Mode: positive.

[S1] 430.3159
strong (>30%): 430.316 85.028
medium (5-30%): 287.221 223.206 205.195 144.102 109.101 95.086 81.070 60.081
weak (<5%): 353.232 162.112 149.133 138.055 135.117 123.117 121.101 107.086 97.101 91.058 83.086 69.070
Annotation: Lipid: CAR 16:1;O2 (C23H43NO6, [M+H]+). Only the carbons, unsaturation and extra oxygens of the chain are known. Retention 5.3 min.
Assigned peaks: 60.081: C3H10N+; 81.070: C6H9+; 85.028: C4H5O2+; 95.086: C7H11+; 109.101: C8H13+; 121.101: C9H13+; 135.117: C10H15+; 144.102: C7H14NO2+; 162.112: C7H16NO3+; 205.195: C15H25+; 223.206: C15H27O+; 287.221: C16H31O4+ loss of C7H13NO2; 430.316: C23H44NO6+ precursor

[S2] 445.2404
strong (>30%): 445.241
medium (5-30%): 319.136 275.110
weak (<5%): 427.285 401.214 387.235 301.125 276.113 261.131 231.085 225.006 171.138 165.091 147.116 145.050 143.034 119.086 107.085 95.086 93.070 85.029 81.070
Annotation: Likely formula C20H38O9 ([M+Na]+, ion C20H38NaO9+). Class: Carboxylic acids and derivatives. (p = 0.97). Retention 5.2 min.
Structure candidates for C20H38O9 [M+Na]+, most likely first: CCCCCCCC(=O)OCCOCCOCCOCCOCCOCC(=O)O (0.49); CCCCC(CC)C(=O)OCCOCCOCCOCCOCCOCC(=O)O (0.22); something else (0.29)
Assigned peaks: 81.070: C6H9+; 85.029: C4H5O2+; 93.070: C7H9+; 95.086: C7H11+; 107.085: C8H11+; 119.086: C9H11+; 143.034: C6H7O4+; 145.050: C6H9O4+; 147.116: C11H15+; 165.091: C10H13O2+; 171.138: C10H19O2+; 231.085: C8H16NaO6+; 261.131: C10H22NaO6+ loss of C10H16O3; 275.110: C10H20NaO7+ loss of C10H18O2; 301.125: C12H22NaO7+ loss of C8H16O2; 319.136: C12H24NaO8+ loss of C8H14O; 387.235: C18H36NaO7+ loss of C2H2O2; 401.214: C18H34NaO8+ loss of C2H4O; 445.241: C20H38NaO9+ precursor

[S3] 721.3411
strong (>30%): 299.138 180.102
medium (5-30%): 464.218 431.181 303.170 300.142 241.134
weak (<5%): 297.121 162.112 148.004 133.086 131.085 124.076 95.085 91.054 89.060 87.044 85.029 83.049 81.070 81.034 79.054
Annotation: No confident match or formula. Retention 5.2 min.

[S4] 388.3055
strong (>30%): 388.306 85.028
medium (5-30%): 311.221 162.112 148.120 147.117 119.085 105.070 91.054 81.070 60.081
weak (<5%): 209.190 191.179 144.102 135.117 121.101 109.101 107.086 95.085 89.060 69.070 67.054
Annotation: Lipid: CAR 14:0;O (C21H41NO5, [M+H]+). The places of the oxygens and of any double bond are not determined. Retention 5.2 min.
Assigned peaks: 60.081: C3H10N+; 81.070: C6H9+; 85.028: C4H5O2+; 91.054: C7H7+; 95.085: C7H11+; 105.070: C8H9+; 119.085: C9H11+; 121.101: C9H13+; 135.117: C10H15+; 144.102: C7H14NO2+; 147.117: C11H15+; 162.112: C7H16NO3+; 311.221: C18H31O4+ loss of C3H11NO; 388.306: C21H42NO5+ precursor

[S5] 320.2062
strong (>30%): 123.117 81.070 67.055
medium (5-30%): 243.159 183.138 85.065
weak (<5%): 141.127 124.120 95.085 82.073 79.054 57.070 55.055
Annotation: Ion formula C15H30NO6+; adduct and structure open. (p = 1.00). Retention 5.1 min.
Assigned peaks: 67.055: C5H7+; 81.070: C6H9+; 85.065: C5H9O+; 123.117: C9H15+ loss of C6H15NO6; 141.127: C9H17O+ loss of C6H13NO5; 183.138: C11H19O2+ loss of C4H11NO4; 243.159: C13H23O4+ loss of C2H7NO2

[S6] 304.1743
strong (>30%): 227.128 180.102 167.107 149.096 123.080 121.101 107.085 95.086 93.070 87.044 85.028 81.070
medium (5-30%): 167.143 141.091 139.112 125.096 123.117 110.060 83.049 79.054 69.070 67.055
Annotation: Likely formula C14H22O6 ([M+NH4]+, ion C14H26NO6+). (p = 0.92). Retention 5.2 min.
Assigned peaks: 67.055: C5H7+; 69.070: C5H9+; 79.054: C6H7+; 81.070: C6H9+; 83.049: C5H7O+; 85.028: C4H5O2+; 87.044: C4H7O2+; 93.070: C7H9+; 95.086: C7H11+; 107.085: C8H11+ loss of C6H15NO6; 121.101: C9H13+ loss of C5H13NO6; 123.080: C8H11O+ loss of C6H15NO5; 123.117: C9H15+ loss of C5H11NO6; 125.096: C8H13O+ loss of C6H13NO5; 139.112: C9H15O+ loss of C5H11NO5; 141.091: C8H13O2+ loss of C6H13NO4; 149.096: C10H13O+ loss of C4H13NO5; 167.107: C10H15O2+ loss of C4H11NO4; 167.143: C11H19O+ loss of C3H7NO5; 227.128: C12H19O4+ loss of C2H7NO2

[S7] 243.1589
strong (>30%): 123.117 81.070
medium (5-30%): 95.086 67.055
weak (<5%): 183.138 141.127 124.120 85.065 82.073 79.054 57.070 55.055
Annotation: Likely formula C13H22O4 ([M+H]+, ion C13H23O4+). (p = 0.94). Retention 5.2 min.
Assigned peaks: 67.055: C5H7+ loss of C8H16O4; 81.070: C6H9+ loss of C7H14O4; 95.086: C7H11+ loss of C6H12O4; 123.117: C9H15+ loss of C4H8O4

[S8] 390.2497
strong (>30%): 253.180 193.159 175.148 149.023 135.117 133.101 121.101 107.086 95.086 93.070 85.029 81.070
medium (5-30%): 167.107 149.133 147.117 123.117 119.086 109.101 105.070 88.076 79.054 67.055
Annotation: Likely formula C19H32O7 ([M+NH4]+, ion C19H36NO7+). (p = 0.98). Retention 5.3 min.
Assigned peaks: 67.055: C5H7+; 79.054: C6H7+; 81.070: C6H9+; 85.029: C4H5O2+; 93.070: C7H9+; 95.086: C7H11+; 105.070: C8H9+; 107.086: C8H11+; 109.101: C8H13+; 119.086: C9H11+; 121.101: C9H13+; 123.117: C9H15+; 135.117: C10H15+; 147.117: C11H15+; 149.023: C8H5O3+; 149.133: C11H17+; 167.107: C10H15O2+; 175.148: C13H19+; 193.159: C13H21O+ loss of C6H15NO6; 253.180: C15H25O3+ loss of C4H11NO4

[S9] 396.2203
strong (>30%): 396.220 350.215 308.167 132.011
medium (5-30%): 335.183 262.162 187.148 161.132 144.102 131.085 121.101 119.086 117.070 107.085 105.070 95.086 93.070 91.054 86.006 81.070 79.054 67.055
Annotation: Likely formula C21H33NO4S ([M+H]+, ion C21H34NO4S+). Class: Carboxylic acids and derivatives. (p = 0.95). Retention 5.3 min.
Assigned peaks: 67.055: C5H7+; 79.054: C6H7+; 81.070: C6H9+; 86.006: C3H4NS+; 91.054: C7H7+; 93.070: C7H9+; 95.086: C7H11+; 105.070: C8H9+; 107.085: C8H11+; 117.070: C9H9+; 119.086: C9H11+; 121.101: C9H13+; 131.085: C10H11+; 132.011: C4H6NO2S+; 144.102: C7H14NO2+; 161.132: C12H17+; 187.148: C14H19+; 262.162: C16H24NS+ loss of C5H10O4; 308.167: C17H26NO2S+ loss of C4H8O2; 350.215: C20H32NO2S+ loss of CH2O2; 396.220: C21H34NO4S+ precursor

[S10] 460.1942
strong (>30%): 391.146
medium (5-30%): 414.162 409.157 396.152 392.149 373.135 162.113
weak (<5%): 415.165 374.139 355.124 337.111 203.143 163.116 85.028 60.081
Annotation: No confident match or formula. Retention 5.3 min.

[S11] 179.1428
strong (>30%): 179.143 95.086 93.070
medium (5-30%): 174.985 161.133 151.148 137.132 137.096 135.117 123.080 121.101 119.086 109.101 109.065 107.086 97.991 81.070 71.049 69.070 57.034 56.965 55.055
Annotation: Ion formula C12H19O+; adduct and structure open. (p = 1.00). Retention 5.2 min.
Assigned peaks: 55.055: C4H7+ loss of C8H12O; 57.034: C3H5O+ loss of C9H14; 69.070: C5H9+ loss of C7H10O; 71.049: C4H7O+ loss of C8H12; 81.070: C6H9+ loss of C6H10O; 93.070: C7H9+ loss of C5H10O; 95.086: C7H11+ loss of C5H8O; 107.086: C8H11+ loss of C4H8O; 109.065: C7H9O+ loss of C5H10; 109.101: C8H13+ loss of C4H6O; 119.086: C9H11+ loss of C3H8O; 121.101: C9H13+ loss of C3H6O; 123.080: C8H11O+ loss of C4H8; 135.117: C10H15+ loss of C2H4O; 137.096: C9H13O+ loss of C3H6; 137.132: C10H17+ loss of C2H2O; 151.148: C11H19+ loss of CO; 161.133: C12H17+ loss of H2O; 179.143: C12H19O+ precursor

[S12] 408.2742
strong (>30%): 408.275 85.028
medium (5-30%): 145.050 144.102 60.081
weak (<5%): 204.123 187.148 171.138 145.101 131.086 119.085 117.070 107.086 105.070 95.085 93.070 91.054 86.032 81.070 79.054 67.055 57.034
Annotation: [M+H]+ of CAR 16:4;O, C23H37NO5 (rule-based lipid annotation). Retention 5.2 min.
Assigned peaks: 60.081: C3H10N+; 85.028: C4H5O2+; 144.102: C7H14NO2+; 145.050: C6H9O4+; 408.275: C23H38NO5+ precursor

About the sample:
Organism: Homo sapiens
Instrument: Q Exactive
Study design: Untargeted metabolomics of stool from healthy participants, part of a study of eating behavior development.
Clinical group: healthy
Method: C18 RP-UHPLC, Q Exactive, positive mode
Extract: ethanol-water (9:1)
Material: stool
Project: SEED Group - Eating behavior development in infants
Tags: Metabolomics
